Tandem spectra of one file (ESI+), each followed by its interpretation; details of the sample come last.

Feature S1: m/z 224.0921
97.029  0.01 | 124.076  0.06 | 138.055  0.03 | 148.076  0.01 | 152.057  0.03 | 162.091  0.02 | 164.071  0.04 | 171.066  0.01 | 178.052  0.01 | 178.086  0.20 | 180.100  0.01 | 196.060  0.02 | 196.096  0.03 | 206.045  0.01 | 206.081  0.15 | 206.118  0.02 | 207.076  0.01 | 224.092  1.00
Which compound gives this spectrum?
Composition C11H14NO4+; not identified further. Estimated probability 0.96. RT = 0.9 min.
Assigned peaks: m/z 97.029 C5H5O2+ | m/z 124.076 C7H10NO+ | m/z 138.055 C7H8NO2+ (C4H6O2 lost) | m/z 148.076 C9H10NO+ (C2H4O3 lost) | m/z 162.091 C10H12NO+ (CH2O3 lost) | m/z 164.071 C9H10NO2+ (C2H4O2 lost) | m/z 171.066 C8H11O4+ (C3H3N lost) | m/z 178.086 C10H12NO2+ (CH2O2 lost) | m/z 196.060 C9H10NO4+ (C2H4 lost) | m/z 196.096 C10H14NO3+ (CO lost) | m/z 206.081 C11H12NO3+ (H2O lost) | m/z 224.092 C11H14NO4+ precursor

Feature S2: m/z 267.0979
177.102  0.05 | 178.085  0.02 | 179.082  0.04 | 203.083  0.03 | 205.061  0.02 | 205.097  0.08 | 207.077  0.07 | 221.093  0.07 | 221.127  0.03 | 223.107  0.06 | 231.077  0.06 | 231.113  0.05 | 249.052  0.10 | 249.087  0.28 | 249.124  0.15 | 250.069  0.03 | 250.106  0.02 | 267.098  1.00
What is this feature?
Composition C12H15N2O5+; not identified further. Estimated probability 0.99. RT = 1.0 min.
Assigned peaks: m/z 177.102 C10H13N2O+ (C2H2O4 lost) | m/z 178.085 C10H12NO2+ (C2H3NO3 lost) | m/z 179.082 C9H11N2O2+ (C3H4O3 lost) | m/z 205.061 C10H9N2O3+ (C2H6O2 lost) | m/z 205.097 C11H13N2O2+ (CH2O3 lost) | m/z 207.077 C10H11N2O3+ (C2H4O2 lost) | m/z 221.093 C11H13N2O3+ (CH2O2 lost) | m/z 223.107 C11H15N2O3+ (CO2 lost) | m/z 231.077 C12H11N2O3+ (2 H2O lost) | m/z 249.087 C12H13N2O4+ (H2O lost) | m/z 267.098 C12H15N2O5+ precursor

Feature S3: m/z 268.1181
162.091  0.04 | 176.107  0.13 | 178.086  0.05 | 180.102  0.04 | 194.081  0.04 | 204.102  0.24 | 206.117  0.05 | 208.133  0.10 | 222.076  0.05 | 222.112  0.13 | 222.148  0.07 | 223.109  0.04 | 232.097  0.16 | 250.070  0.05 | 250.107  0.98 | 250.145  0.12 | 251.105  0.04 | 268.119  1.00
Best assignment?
Ion C13H18NO5+, likely [M+H]+ of C13H17NO5; structure open. Estimated probability 0.92. RT = 2.0 min.
Assigned peaks: m/z 162.091 C10H12NO+ | m/z 176.107 C11H14NO+ (C2H4O4 lost) | m/z 178.086 C10H12NO2+ (C3H6O3 lost) | m/z 180.102 C10H14NO2+ (C3H4O3 lost) | m/z 204.102 C12H14NO2+ (CH2O2 + H2O lost) | m/z 206.117 C12H16NO2+ (CH2O3 lost) | m/z 222.076 C11H12NO4+ (C2H6O lost) | m/z 222.112 C12H16NO3+ (CH2O2 lost) | m/z 232.097 C13H14NO3+ (2 H2O lost) | m/z 250.107 C13H16NO4+ (H2O lost) | m/z 268.119 C13H18NO5+ precursor

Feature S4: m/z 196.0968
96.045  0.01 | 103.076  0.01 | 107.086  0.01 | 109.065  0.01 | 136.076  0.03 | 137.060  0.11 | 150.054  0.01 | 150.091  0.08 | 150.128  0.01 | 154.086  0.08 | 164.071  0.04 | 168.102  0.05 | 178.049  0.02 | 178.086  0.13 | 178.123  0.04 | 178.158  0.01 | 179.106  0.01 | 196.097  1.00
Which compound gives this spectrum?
Composition C10H14NO3+; not identified further. Estimated probability 0.99. RT = 2.7 min.
Assigned peaks: m/z 96.045 C5H6NO+ | m/z 103.076 C5H11O2+ (C5H3NO lost) | m/z 107.086 C8H11+ (C2H3NO3 lost) | m/z 109.065 C7H9O+ (C3H5NO2 lost) | m/z 136.076 C8H10NO+ (C2H4O2 lost) | m/z 137.060 C8H9O2+ (C2H5NO lost) | m/z 150.054 C8H8NO2+ (C2H6O lost) | m/z 150.091 C9H12NO+ (CH2O2 lost) | m/z 154.086 C8H12NO2+ (C2H2O lost) | m/z 164.071 C9H10NO2+ (CH4O lost) | m/z 168.102 C9H14NO2+ (CO lost) | m/z 178.086 C10H12NO2+ (H2O lost) | m/z 196.097 C10H14NO3+ precursor

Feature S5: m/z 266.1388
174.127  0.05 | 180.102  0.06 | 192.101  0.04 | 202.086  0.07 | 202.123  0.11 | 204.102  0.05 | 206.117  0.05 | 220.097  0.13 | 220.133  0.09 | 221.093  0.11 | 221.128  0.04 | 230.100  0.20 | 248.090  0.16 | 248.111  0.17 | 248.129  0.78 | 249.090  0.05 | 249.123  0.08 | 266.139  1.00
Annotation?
Composition C14H20NO4+; not identified further. Estimated probability 0.98. RT = 2.8 min.
Assigned peaks: m/z 174.127 C12H16N+ (C2H4O4 lost) | m/z 180.102 C10H14NO2+ (C4H6O2 lost) | m/z 202.086 C12H12NO2+ (C2H8O2 lost) | m/z 202.123 C13H16NO+ (CH2O2 + H2O lost) | m/z 204.102 C12H14NO2+ (C2H6O2 lost) | m/z 206.117 C12H16NO2+ (C2H4O2 lost) | m/z 220.097 C12H14NO3+ (C2H6O lost) | m/z 220.133 C13H18NO2+ (CH2O2 lost) | m/z 248.129 C14H18NO3+ (H2O lost) | m/z 266.139 C14H20NO4+ precursor

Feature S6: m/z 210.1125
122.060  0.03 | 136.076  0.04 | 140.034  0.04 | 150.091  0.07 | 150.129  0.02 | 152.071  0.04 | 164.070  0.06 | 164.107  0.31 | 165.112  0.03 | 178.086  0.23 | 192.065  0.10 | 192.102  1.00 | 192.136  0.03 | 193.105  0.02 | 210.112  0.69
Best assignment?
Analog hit: 1-acetyl-2,4-dimethoxybenzene | COc1ccc(C(C)=O)c(OC)c1 | [M+H]+ | delta +29.0265 | +CH3N. Ion C11H16NO3+, neutral C11H15NO3. The link is tentative. RT = 2.9 min.
Assigned peaks: m/z 136.076 C8H10NO+ (C3H6O2 lost) | m/z 150.091 C9H12NO+ (C2H4O2 lost) | m/z 164.107 C10H14NO+ (CH2O2 lost) | m/z 192.102 C11H14NO2+ (H2O lost) | m/z 210.112 C11H16NO3+ precursor

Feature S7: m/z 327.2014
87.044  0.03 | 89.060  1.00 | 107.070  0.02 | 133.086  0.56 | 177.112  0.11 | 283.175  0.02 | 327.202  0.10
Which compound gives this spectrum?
[M+H]+ of C14H30O8: heptaethylene glycol, OCCOCCOCCOCCOCCOCCOCCO. Likely class: Organooxygen compounds. Estimated probability 0.98. RT = 3.3 min.
Possible structures for C14H30O8 [M+H]+ (probability): heptaethylene glycol, OCCOCCOCCOCCOCCOCCOCCO: 98% | something else: 2%
Assigned peaks: m/z 89.060 C4H9O2+ (*CCOCCO) | m/z 133.086 C6H13O3+ (*CCOCCOCCO) | m/z 177.112 C8H17O4+ (*CCOCCOCCOCCO) | m/z 327.202 C14H31O8+ precursor

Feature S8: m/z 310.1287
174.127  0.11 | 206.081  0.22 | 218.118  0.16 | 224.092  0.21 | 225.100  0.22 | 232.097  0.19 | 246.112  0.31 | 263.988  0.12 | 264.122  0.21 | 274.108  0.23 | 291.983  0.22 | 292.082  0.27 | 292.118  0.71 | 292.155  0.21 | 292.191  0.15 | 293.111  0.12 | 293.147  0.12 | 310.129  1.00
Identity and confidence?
Ion C15H20NO6+, likely [M+H]+ of C15H19NO6; structure open. Estimated probability 0.90. RT = 3.3 min.
Assigned peaks: m/z 174.127 C12H16N+ | m/z 206.081 C11H12NO3+ | m/z 218.118 C13H16NO2+ (C2H4O4 lost) | m/z 224.092 C11H14NO4+ (C4H6O2 lost) | m/z 225.100 C11H15NO4+• | m/z 232.097 C13H14NO3+ (C2H6O3 lost) | m/z 246.112 C14H16NO3+ (CH2O2 + H2O lost) | m/z 274.108 C15H16NO4+ (2 H2O lost) | m/z 292.118 C15H18NO5+ (H2O lost) | m/z 310.129 C15H20NO6+ precursor

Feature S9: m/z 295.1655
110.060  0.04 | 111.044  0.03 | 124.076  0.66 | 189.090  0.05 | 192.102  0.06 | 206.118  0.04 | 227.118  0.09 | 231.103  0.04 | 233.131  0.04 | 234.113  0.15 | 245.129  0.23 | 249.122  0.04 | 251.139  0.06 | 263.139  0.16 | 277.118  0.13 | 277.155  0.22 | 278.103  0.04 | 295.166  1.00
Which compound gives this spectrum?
Best ion formula, uncertain: C15H23N2O4+. Estimated probability 0.84. RT = 3.4 min.
Assigned peaks: m/z 110.060 C6H8NO+ | m/z 111.044 C6H7O2+ | m/z 124.076 C7H10NO+ | m/z 189.090 C12H13O2+ | m/z 192.102 C11H14NO2+ | m/z 206.118 C12H16NO2+ (C3H7NO2 lost) | m/z 227.118 C14H15N2O+ (CH8O3 lost) | m/z 231.103 C14H15O3+ (CH8N2O lost) | m/z 234.113 C13H16NO3+ (C2H7NO lost) | m/z 245.129 C14H17N2O2+ (CH6O2 lost) | m/z 251.139 C13H19N2O3+ (C2H4O lost) | m/z 263.139 C14H19N2O3+ (CH4O lost) | m/z 277.155 C15H21N2O3+ (H2O lost) | m/z 295.166 C15H23N2O4+ precursor

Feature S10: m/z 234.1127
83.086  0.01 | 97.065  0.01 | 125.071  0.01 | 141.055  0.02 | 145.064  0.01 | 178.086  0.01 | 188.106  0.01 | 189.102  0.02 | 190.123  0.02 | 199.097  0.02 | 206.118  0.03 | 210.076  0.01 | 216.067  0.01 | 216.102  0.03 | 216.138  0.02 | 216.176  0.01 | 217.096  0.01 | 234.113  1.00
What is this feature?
Composition C13H16NO3+; not identified further. Estimated probability 0.97. RT = 3.5 min.
Assigned peaks: m/z 83.086 C6H11+ | m/z 97.065 C6H9O+ | m/z 141.055 C7H9O3+ (C6H7N lost) | m/z 145.064 C10H9O+ (C3H7NO2 lost) | m/z 178.086 C10H12NO2+ (C3H4O lost) | m/z 188.106 C12H14NO+ (CH2O2 lost) | m/z 190.123 C12H16NO+ (CO2 lost) | m/z 206.118 C12H16NO2+ (CO lost) | m/z 216.102 C13H14NO2+ (H2O lost) | m/z 234.113 C13H16NO3+ precursor

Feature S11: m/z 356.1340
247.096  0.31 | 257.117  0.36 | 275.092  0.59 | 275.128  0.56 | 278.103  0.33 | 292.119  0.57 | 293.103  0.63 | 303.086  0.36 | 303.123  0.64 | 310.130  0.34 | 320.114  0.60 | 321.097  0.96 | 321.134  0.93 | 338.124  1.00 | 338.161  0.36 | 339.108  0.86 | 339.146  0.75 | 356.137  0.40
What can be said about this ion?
Composition C16H22NO8+; not identified further. Estimated probability 0.94. RT = 3.5 min.
Assigned peaks: m/z 247.096 C14H15O4+ | m/z 275.092 C15H15O5+ (CH7NO3 lost) | m/z 278.103 C14H16NO5+ (C2H6O3 lost) | m/z 292.119 C15H18NO5+ (CH2O2 + H2O lost) | m/z 293.103 C15H17O6+ (CH5NO2 lost) | m/z 303.086 C16H15O6+ (2 H2O + NH3 lost) | m/z 321.097 C16H17O7+ (H2O + NH3 lost) | m/z 338.124 C16H20NO7+ (H2O lost) | m/z 339.108 C16H19O8+ (NH3 lost) | m/z 356.137 C16H22NO8+ precursor

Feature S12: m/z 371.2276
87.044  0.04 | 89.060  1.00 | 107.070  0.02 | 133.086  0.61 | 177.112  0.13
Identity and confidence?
[M+H]+ of C16H34O9: Octaethylene glycol, OCCOCCOCCOCCOCCOCCOCCOCCO. Likely class: Organooxygen compounds. Estimated probability 0.92. RT = 3.6 min.
Possible structures for C16H34O9 [M+H]+ (probability): Octaethylene glycol, OCCOCCOCCOCCOCCOCCOCCOCCO: 92% | something else: 8%
Assigned peaks: m/z 87.044 C4H7O2+ | m/z 89.060 C4H9O2+ (*CCOCCO) | m/z 133.086 C6H13O3+ (*CCOCCOCCO) | m/z 177.112 C8H17O4+ (*CCOCCOCCOCCO)

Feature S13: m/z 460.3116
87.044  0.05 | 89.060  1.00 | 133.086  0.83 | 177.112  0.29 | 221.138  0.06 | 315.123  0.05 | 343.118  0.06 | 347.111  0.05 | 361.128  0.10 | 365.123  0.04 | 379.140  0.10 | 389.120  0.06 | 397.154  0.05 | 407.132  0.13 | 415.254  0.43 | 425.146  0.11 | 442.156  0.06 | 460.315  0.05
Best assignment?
Ion C20H46NO10+, likely [M+NH4]+ of C20H42O10; structure open. Estimated probability 0.95. RT = 3.9 min.
Assigned peaks: m/z 87.044 C4H7O2+ | m/z 89.060 C4H9O2+ | m/z 133.086 C6H13O3+ | m/z 177.112 C8H17O4+ | m/z 221.138 C10H21O5+ | m/z 415.254 C18H39O10+ (C2H7N lost) | m/z 460.315 C20H46NO10+ precursor

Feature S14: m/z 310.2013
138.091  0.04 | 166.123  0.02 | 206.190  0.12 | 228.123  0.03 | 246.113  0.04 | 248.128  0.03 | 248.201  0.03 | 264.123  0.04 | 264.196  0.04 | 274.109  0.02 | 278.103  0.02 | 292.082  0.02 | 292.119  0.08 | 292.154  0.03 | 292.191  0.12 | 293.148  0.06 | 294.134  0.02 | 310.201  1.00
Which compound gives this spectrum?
Composition C17H28NO4+; not identified further. Estimated probability 1.00. RT = 4.1 min.
Assigned peaks: m/z 138.091 C8H12NO+ | m/z 166.123 C10H16NO+ | m/z 206.190 C14H24N+ | m/z 228.123 C11H18NO4+ (C6H10 lost) | m/z 248.128 C14H18NO3+ (C3H10O lost) | m/z 248.201 C16H26NO+ (CH2O3 lost) | m/z 264.196 C16H26NO2+ (CH2O2 lost) | m/z 292.191 C17H26NO3+ (H2O lost) | m/z 310.201 C17H28NO4+ precursor

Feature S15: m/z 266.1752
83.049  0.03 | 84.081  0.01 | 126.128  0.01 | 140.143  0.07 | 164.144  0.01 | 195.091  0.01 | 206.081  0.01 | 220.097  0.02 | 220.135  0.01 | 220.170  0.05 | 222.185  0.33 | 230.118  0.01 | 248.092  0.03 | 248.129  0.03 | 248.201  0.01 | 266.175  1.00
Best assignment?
Composition C15H24NO3+; not identified further. Estimated probability 0.99. RT = 4.1 min.
Assigned peaks: m/z 83.049 C5H7O+ | m/z 140.143 C9H18N+ | m/z 220.170 C14H22NO+ (CH2O2 lost) | m/z 222.185 C14H24NO+ (CO2 lost) | m/z 266.175 C15H24NO3+ precursor

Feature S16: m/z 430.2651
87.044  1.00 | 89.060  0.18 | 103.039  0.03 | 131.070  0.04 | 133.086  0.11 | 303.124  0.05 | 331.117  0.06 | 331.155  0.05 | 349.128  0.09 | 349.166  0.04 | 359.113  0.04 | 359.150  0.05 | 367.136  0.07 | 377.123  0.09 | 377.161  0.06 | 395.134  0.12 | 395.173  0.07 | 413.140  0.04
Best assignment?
Ion C18H40NO10+, likely [M+NH4]+ of C18H36O10; structure open. Estimated probability 0.96. RT = 4.6 min.
Assigned peaks: m/z 87.044 C4H7O2+ | m/z 89.060 C4H9O2+ | m/z 133.086 C6H13O3+

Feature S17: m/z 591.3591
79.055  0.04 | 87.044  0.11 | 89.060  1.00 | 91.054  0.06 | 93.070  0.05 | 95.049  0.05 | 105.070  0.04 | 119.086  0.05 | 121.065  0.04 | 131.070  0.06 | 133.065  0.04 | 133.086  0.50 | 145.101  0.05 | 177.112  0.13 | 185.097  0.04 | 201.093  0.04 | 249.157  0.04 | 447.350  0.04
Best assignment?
[M+H]+ of C26H54O14: HO-PEG13-OH, OCCOCCOCCOCCOCCOCCOCCOCCOCCOCCOCCOCCOCCO. Likely class: Organooxygen compounds. Estimated probability 0.92. RT = 4.6 min.
Possible structures for C26H54O14 [M+H]+ (probability): HO-PEG13-OH, OCCOCCOCCOCCOCCOCCOCCOCCOCCOCCOCCOCCOCCO: 92% | something else: 8%
Assigned peaks: m/z 87.044 C4H7O2+ | m/z 89.060 C4H9O2+ (*CCOCCO) | m/z 91.054 C7H7+ | m/z 93.070 C7H9+ | m/z 95.049 C6H7O+ | m/z 119.086 C9H11+ | m/z 131.070 C6H11O3+ | m/z 133.065 C9H9O+ | m/z 133.086 C6H13O3+ (*CCOCCOCCO) | m/z 145.101 C11H13+ | m/z 177.112 C8H17O4+ (*CCOCCOCCOCCO)

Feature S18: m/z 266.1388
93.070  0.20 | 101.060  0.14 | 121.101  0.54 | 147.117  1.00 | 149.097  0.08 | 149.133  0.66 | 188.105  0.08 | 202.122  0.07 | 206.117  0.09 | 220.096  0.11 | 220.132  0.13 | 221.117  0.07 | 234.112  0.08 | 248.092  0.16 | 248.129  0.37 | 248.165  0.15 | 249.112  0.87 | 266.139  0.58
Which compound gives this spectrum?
Composition C14H20NO4+; not identified further. Estimated probability 0.99. RT = 5.1 min.
Assigned peaks: m/z 93.070 C7H9+ | m/z 101.060 C5H9O2+ | m/z 121.101 C9H13+ | m/z 147.117 C11H15+ | m/z 149.097 C10H13O+ | m/z 149.133 C11H17+ | m/z 202.122 C13H16NO+ (CH2O2 + H2O lost) | m/z 206.117 C12H16NO2+ (C2H4O2 lost) | m/z 220.096 C12H14NO3+ (C2H6O lost) | m/z 221.117 C13H17O3+ (CH3NO lost) | m/z 234.112 C13H16NO3+ (CH4O lost) | m/z 248.129 C14H18NO3+ (H2O lost) | m/z 249.112 C14H17O4+ (NH3 lost) | m/z 266.139 C14H20NO4+ precursor

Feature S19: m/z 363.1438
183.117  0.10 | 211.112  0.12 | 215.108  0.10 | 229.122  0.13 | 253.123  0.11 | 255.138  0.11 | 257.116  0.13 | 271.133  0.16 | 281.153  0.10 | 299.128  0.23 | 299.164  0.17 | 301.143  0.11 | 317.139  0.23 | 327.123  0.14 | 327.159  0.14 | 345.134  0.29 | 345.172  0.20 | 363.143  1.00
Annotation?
Composition C19H23O7+; not identified further. Estimated probability 0.99. RT = 5.2 min.
Assigned peaks: m/z 183.117 C14H15+ | m/z 211.112 C15H15O+ | m/z 215.108 C14H15O2+ | m/z 229.122 C15H17O2+ | m/z 253.123 C17H17O2+ | m/z 255.138 C17H19O2+ | m/z 271.133 C17H19O3+ (C2H4O4 lost) | m/z 299.128 C18H19O4+ (CH2O2 + H2O lost) | m/z 301.143 C18H21O4+ (CH2O3 lost) | m/z 317.139 C18H21O5+ (CH2O2 lost) | m/z 327.123 C19H19O5+ (2 H2O lost) | m/z 345.134 C19H21O6+ (H2O lost) | m/z 363.143 C19H23O7+ precursor

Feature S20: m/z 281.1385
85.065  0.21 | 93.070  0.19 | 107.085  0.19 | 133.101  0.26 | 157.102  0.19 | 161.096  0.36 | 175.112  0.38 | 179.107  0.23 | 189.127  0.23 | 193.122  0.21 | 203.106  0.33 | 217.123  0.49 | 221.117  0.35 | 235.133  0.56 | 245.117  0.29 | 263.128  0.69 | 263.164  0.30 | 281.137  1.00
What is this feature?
Level 3: related to the [M+H]+ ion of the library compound, CC(C(=O)O)=C1CCC2(C)CCC(=O)C(C)C2C1=O, with +O (+15.9949 Da). Likely C15H20O5, observed as [M+H]+. The scaffold is a hypothesis. RT = 5.7 min.
Assigned peaks: m/z 85.065 C5H9O+ | m/z 93.070 C7H9+ | m/z 107.085 C8H11+ | m/z 133.101 C10H13+ | m/z 161.096 C11H13O+ | m/z 175.112 C12H15O+ | m/z 179.107 C11H15O2+ | m/z 189.127 C13H17O+ (C2H4O4 lost) | m/z 193.122 C12H17O2+ (C3H4O3 lost) | m/z 217.123 C14H17O2+ (CH2O2 + H2O lost) | m/z 221.117 C13H17O3+ (C2H4O2 lost) | m/z 235.133 C14H19O3+ (CH2O2 lost) | m/z 245.117 C15H17O3+ (2 H2O lost) | m/z 263.128 C15H19O4+ (H2O lost) | m/z 281.137 C15H21O5+ precursor

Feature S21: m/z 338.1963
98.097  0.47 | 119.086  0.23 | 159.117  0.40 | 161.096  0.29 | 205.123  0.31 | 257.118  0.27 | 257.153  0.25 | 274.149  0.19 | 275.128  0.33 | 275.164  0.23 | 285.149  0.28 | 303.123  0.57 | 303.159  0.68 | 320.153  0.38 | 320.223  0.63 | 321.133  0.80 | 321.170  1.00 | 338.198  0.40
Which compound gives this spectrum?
Composition C18H28NO5+; not identified further. Estimated probability 1.00. RT = 5.7 min.
Assigned peaks: m/z 119.086 C9H11+ | m/z 159.117 C12H15+ | m/z 161.096 C11H13O+ | m/z 205.123 C13H17O2+ | m/z 257.118 C16H17O3+ (C2H11NO2 lost) | m/z 257.153 C17H21O2+ (CH7NO3 lost) | m/z 275.128 C16H19O4+ (C2H9NO lost) | m/z 275.164 C17H23O3+ (CH5NO2 lost) | m/z 285.149 C18H21O3+ (2 H2O + NH3 lost) | m/z 303.159 C18H23O4+ (H2O + NH3 lost) | m/z 321.170 C18H25O5+ (NH3 lost) | m/z 338.198 C18H28NO5+ precursor

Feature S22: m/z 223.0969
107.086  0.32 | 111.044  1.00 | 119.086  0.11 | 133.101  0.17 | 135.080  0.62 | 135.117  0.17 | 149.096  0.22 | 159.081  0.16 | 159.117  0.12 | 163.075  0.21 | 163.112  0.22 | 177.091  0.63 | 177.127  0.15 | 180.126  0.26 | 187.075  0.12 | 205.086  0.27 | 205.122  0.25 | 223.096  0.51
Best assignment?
Ion C12H15O4+, likely [M+H]+ of C12H14O4; structure open. Estimated probability 0.87. RT = 5.8 min.
Assigned peaks: m/z 107.086 C8H11+ | m/z 111.044 C6H7O2+ | m/z 119.086 C9H11+ | m/z 133.101 C10H13+ (C2H2O4 lost) | m/z 135.080 C9H11O+ (C3H4O3 lost) | m/z 135.117 C10H15+ (C2O4 lost) | m/z 149.096 C10H13O+ (C2H2O3 lost) | m/z 159.081 C11H11O+ (CH2O2 + H2O lost) | m/z 163.075 C10H11O2+ (C2H4O2 lost) | m/z 177.091 C11H13O2+ (CH2O2 lost) | m/z 187.075 C12H11O2+ (2 H2O lost) | m/z 205.086 C12H13O3+ (H2O lost) | m/z 223.096 C12H15O4+ precursor

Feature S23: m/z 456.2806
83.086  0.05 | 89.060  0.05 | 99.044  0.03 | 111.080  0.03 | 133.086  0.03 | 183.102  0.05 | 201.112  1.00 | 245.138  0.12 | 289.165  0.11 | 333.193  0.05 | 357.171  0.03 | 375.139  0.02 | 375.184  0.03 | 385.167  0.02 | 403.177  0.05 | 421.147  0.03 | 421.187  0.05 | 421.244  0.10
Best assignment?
Ion C20H42NO10+, likely [M+NH4]+ of C20H38O10; structure open. Estimated probability 0.96. RT = 5.9 min.
Possible structures for C20H38O10 [M+NH4]+ (probability): O=C(O)CCCCCCC(=O)OCCOCCOCCOCCOCCOCCO (in silico): 18% | something else: 82%
Assigned peaks: m/z 83.086 C6H11+ | m/z 89.060 C4H9O2+ | m/z 183.102 C10H15O3+ | m/z 201.112 C10H17O4+ | m/z 245.138 C12H21O5+ | m/z 421.244 C20H37O9+ (H2O + NH3 lost)

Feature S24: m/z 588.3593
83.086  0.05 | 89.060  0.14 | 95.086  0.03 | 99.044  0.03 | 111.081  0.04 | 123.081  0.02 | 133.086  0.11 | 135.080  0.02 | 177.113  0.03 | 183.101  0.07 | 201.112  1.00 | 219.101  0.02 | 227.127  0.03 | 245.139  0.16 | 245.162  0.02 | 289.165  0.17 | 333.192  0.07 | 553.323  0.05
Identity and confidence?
Ion C26H54NO13+, likely [M+NH4]+ of C26H50O13; structure open. Likely class: Fatty Acyls. Estimated probability 0.97. RT = 6.2 min.
Possible structures for C26H50O13 [M+NH4]+ (probability): O=C(CCCCCCC(=O)OCCOCCOCCOCCOCCO)OCCOCCOCCOCCO (in silico): 19% | something else: 81%
Assigned peaks: m/z 83.086 C6H11+ | m/z 89.060 C4H9O2+ | m/z 111.081 C7H11O+ | m/z 133.086 C6H13O3+ | m/z 183.101 C10H15O3+ | m/z 201.112 C10H17O4+ | m/z 245.139 C12H21O5+ | m/z 289.165 C14H25O6+ | m/z 553.323 C26H49O12+ (H2O + NH3 lost)

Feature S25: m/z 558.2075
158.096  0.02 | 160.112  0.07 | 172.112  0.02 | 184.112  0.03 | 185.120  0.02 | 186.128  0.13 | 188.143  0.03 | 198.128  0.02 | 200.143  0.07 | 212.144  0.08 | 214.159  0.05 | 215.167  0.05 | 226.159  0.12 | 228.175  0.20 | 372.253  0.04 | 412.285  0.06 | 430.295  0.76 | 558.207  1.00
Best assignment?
Not annotated. RT = 6.3 min

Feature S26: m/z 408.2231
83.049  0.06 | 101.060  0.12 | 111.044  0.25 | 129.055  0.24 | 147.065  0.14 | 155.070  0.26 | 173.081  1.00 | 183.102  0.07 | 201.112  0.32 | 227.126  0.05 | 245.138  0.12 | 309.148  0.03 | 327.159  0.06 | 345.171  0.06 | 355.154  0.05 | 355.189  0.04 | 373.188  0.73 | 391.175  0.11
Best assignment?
Ion C18H34NO9+, likely [M+NH4]+ of C18H30O9; structure open. Estimated probability 0.98. RT = 6.7 min.
Possible structures for C18H30O9 [M+NH4]+ (probability): O=C(O)CCCCC(=O)OCCCCOC(=O)CCCCC(=O)OCCO (in silico): 13% | something else: 87%
Assigned peaks: m/z 83.049 C5H7O+ | m/z 101.060 C5H9O2+ | m/z 111.044 C6H7O2+ | m/z 129.055 C6H9O3+ | m/z 147.065 C6H11O4+ | m/z 155.070 C8H11O3+ | m/z 173.081 C8H13O4+ | m/z 183.102 C10H15O3+ | m/z 201.112 C10H17O4+ | m/z 245.138 C12H21O5+

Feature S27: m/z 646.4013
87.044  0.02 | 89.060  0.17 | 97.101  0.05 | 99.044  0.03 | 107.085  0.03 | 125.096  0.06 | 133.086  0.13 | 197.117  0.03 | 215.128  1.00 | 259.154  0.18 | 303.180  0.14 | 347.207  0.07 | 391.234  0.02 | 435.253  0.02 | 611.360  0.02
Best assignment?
Ion C29H60NO14+, likely [M+NH4]+ of C29H56O14; structure open. Estimated probability 0.99. RT = 6.9 min.
Possible structures for C29H56O14 [M+NH4]+ (probability): O=C(O)CCCCCCCC(=O)OCCOCCOCCOCCOCCOCCOCCOCCOCCOCCO (in silico): 16% | something else: 84%
Assigned peaks: m/z 89.060 C4H9O2+ | m/z 97.101 C7H13+ | m/z 125.096 C8H13O+ | m/z 133.086 C6H13O3+ | m/z 215.128 C11H19O4+ | m/z 259.154 C13H23O5+ | m/z 303.180 C15H27O6+ | m/z 347.207 C17H31O7+

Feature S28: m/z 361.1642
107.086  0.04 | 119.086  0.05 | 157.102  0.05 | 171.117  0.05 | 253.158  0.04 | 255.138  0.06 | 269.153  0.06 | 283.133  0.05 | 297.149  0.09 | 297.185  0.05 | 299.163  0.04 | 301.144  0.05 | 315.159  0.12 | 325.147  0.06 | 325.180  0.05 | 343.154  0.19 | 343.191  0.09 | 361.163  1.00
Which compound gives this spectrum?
No annotation. RT = 7.0 min

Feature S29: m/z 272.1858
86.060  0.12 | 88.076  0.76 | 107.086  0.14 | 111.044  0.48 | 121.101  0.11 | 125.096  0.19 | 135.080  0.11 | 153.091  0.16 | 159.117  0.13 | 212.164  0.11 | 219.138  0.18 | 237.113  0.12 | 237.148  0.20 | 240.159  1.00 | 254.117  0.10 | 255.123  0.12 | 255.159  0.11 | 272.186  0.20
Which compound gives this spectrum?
Composition C14H26NO4+; not identified further. Likely class: Fatty Acyls. Estimated probability 1.00. RT = 7.0 min.
Assigned peaks: m/z 86.060 C4H8NO+ | m/z 88.076 C4H10NO+ | m/z 107.086 C8H11+ | m/z 111.044 C6H7O2+ | m/z 121.101 C9H13+ | m/z 125.096 C8H13O+ | m/z 135.080 C9H11O+ | m/z 153.091 C9H13O2+ | m/z 159.117 C12H15+ | m/z 212.164 C12H22NO2+ (C2H4O2 lost) | m/z 219.138 C14H19O2+ (2 H2O + NH3 lost) | m/z 237.148 C14H21O3+ (H2O + NH3 lost) | m/z 240.159 C13H22NO3+ (CH4O lost) | m/z 255.159 C14H23O4+ (NH3 lost) | m/z 272.186 C14H26NO4+ precursor

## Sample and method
Source given for the study: environmental samples
Acquired on: Q Exactive
Study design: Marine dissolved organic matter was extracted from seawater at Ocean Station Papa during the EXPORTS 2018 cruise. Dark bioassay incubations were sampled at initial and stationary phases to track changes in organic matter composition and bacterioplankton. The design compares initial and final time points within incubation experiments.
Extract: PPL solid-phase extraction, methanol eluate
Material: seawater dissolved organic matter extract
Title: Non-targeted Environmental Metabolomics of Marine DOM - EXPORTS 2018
